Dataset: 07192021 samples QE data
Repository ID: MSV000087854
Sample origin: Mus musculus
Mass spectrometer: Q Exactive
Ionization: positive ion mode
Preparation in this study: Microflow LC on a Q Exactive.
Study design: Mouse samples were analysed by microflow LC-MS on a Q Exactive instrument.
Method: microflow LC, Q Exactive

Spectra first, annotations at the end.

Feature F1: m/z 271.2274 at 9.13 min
57.0704 41 C4H9+
69.0703 69 C5H9+
71.0859 55 C5H11+
81.0701 58 C6H9+
83.0858 57 C6H11+
95.0857 61 C7H11+
97.1013 65 C7H13+
109.1013 43 C8H13+
217.1955 51
271.2275 100 C16H31O3+ (precursor)
Feature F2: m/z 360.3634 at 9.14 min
58.0657 16 C3H8N+
72.0813 2 C4H10N+
91.0543 38 C7H7+
100.0758 2
119.0855 2 C9H11+
148.9643 1
175.1482 2 C13H19+
191.9315 1
268.3005 19 C18H38N+ loss of C7H8
360.3634 100 C25H46N+ (precursor)
Feature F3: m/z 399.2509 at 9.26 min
55.0548 32 C4H7+
57.0704 59 C4H9+ (*CCCC)
59.0497 7 C3H7O+
83.0857 27 C6H11+
98.9844 11 H4O4P+
101.0964 25 C6H13O+ (*CCOCCCC)
143.0105 15 C2H8O5P+
181.0862 8 C10H13O3+
199.0732 100 C6H16O5P+
299.1618 34 C12H28O6P+ (*OP(=O)(OCCOCCCC)OCCOCCCC)
Feature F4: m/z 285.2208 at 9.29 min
69.0702 12 C5H9+
81.0701 20 C6H9+
83.0858 19 C6H11+
95.0855 33 C7H11+
109.1012 16 C8H13+
129.0700 19 C10H9+
131.0854 13 C10H11+
183.1168 19 C14H15+
267.2109 25 C20H27+ loss of H2O
285.2212 100 C20H29O+ (precursor)
Feature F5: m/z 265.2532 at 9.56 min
69.0703 47 C5H9+
81.0701 42 C6H9+
83.0857 47 C6H11+
95.0857 50 C7H11+
97.1015 34 C7H13+
109.1013 29 C8H13+
121.1013 35 C9H13+
135.1170 28 C10H15+
247.2427 48 C18H31+ loss of H2O
265.2531 100 C18H33O+ (precursor)

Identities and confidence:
F1 (271.2274): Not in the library, but it fragments like FA 16:1 offset by +15.9949 = +O. Formula C16H30O3, [M+H]+. Probably an extra oxygen (hydroxylated or oxidized form); the site is not known. The link is tentative.
F2 (360.3634): Cetalkonium, CCCCCCCCCCCCCCCC[N+](C)(C)Cc1ccccc1 or a close isomer (C25H46N, [M]+).
Chance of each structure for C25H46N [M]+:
0.96 Cetalkonium, CCCCCCCCCCCCCCCC[N+](C)(C)Cc1ccccc1
0.04 not listed
F3 (399.2509): Tri(butoxyethyl)phosphate, CCCCOCCOP(=O)(OCCOCCCC)OCCOCCCC; C18H39O7P, [M+H]+. No standard was run. Class: Organic phosphoric acids and derivatives. Confidence 0.97.
Chance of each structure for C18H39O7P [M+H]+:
0.97 Tri(butoxyethyl)phosphate, CCCCOCCOP(=O)(OCCOCCCC)OCCOCCCC
0.03 not listed
F4 (285.2208): Best ion formula, uncertain: C20H29O+. This ion alone may not settle the call.
F5 (265.2532): The ion is C18H33O+. Class: Fatty Acyls.
